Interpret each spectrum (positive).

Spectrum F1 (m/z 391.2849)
57.0704:13 C4H9+
90.9767:12
145.1018:18 C11H13+
149.0238:100 C8H5O3+
159.1171:26 C12H15+
309.2582:16 C23H33+ (CH6O4 lost)
337.2530:17 C24H33O+ (3 H2O lost)
355.2637:71 C24H35O2+ (2 H2O lost)
356.2669:16
373.2739:17 C24H37O3+ (H2O lost)
Call: The ion is C24H39O4+. Retention time: 117 s.

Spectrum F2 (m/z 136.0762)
91.0544:100 C7H7+ (CH3NO lost)
94.0653:16 C6H8N+ (C2H2O lost)
95.0605:9
96.0446:18 C5H6NO+ (C3H4 lost)
109.0651:11 C7H9O+ (HCN lost)
110.0604:16 C6H8NO+ (C2H2 lost)
114.9712:9
118.0657:17 C8H8N+ (H2O lost)
120.0449:10 C7H6NO+ (CH4 lost)
136.0763:40 C8H10NO+ (precursor)
Call: The ion is C8H10NO+. Retention time: 123 s.

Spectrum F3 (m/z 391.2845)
71.0859:19 C5H11+
95.0858:15 C7H11+
147.1174:17 C11H15+
149.0237:100 C8H5O3+
159.1170:28 C12H15+
309.2580:16 C23H33+ (CH6O4 lost)
337.2531:17 C24H33O+ (3 H2O lost)
355.2638:60 C24H35O2+ (2 H2O lost)
356.2675:18
373.2745:23 C24H37O3+ (H2O lost)
Call: The ion is C24H39O4+. Likely class: Steroids and steroid derivatives. Retention time: 128 s.

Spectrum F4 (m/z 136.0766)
81.0702:11 C6H9+ (C2HNO lost)
91.0544:100 C7H7+ (CH3NO lost)
94.0653:17 C6H8N+ (C2H2O lost)
96.0445:19 C5H6NO+ (C3H4 lost)
109.0651:11 C7H9O+ (HCN lost)
109.0764:11
110.0604:17 C6H8NO+ (C2H2 lost)
118.0657:25 C8H8N+ (H2O lost)
120.0450:17 C7H6NO+ (CH4 lost)
136.0764:41 C8H10NO+ (precursor)
Call: The ion is C8H10NO+. Retention time: 134 s.

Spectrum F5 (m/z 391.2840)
71.0859:19 C5H11+
90.9768:12
133.1016:13 C10H13+
145.1017:19 C11H13+
149.0238:100 C8H5O3+
159.1172:22 C12H15+
309.2584:14 C23H33+ (CH6O4 lost)
355.2640:51 C24H35O2+ (2 H2O lost)
356.2671:16
373.2740:21 C24H37O3+ (H2O lost)
Call: The ion is C24H39O4+. Likely class: Steroids and steroid derivatives. Retention time: 138 s.

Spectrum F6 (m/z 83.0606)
56.0500:100 C3H6N+ (HCN lost)
59.0496:18
66.0565:6
74.0967:9
78.1026:7
83.0606:71 C4H7N2+ (precursor)
Call: Ion C4H7N2+, likely [M+H]+ of C4H6N2; structure open. Likely class: Azoles. Retention time: 147 s.
Candidates for C4H6N2 [M+H]+, with the chance of each: Fomepizole, Cc1cn[nH]c1 (0.48); 1-Methylimidazole, Cn1ccnc1 (0.10); 4-methylimidazole, Cc1cnc[nH]1 (0.06); other (0.36)

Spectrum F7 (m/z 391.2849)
90.9768:15
105.0701:13 C8H9+
145.1018:12 C11H13+
149.0237:100 C8H5O3+
159.1170:19 C12H15+
167.0344:12 C8H7O4+
309.2578:16 C23H33+ (CH6O4 lost)
355.2636:36 C24H35O2+ (2 H2O lost)
356.2668:12
373.2743:14 C24H37O3+ (H2O lost)
Call: The ion is C24H39O4+. Likely class: Steroids and steroid derivatives. Retention time: 149 s.

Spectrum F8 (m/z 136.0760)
71.0295:18
91.0544:100 C7H7+ (CH3NO lost)
94.0653:21 C6H8N+ (C2H2O lost)
95.0606:14
96.0445:28 C5H6NO+ (C3H4 lost)
109.0763:18
110.0604:18 C6H8NO+ (C2H2 lost)
118.0655:19 C8H8N+ (H2O lost)
120.0447:16 C7H6NO+ (CH4 lost)
136.0763:57 C8H10NO+ (precursor)
Call: The ion is C8H10NO+. Retention time: 173 s.

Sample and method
Mass spectrometer: Q-Exactive
Run type: blank
Study: assorted dataset
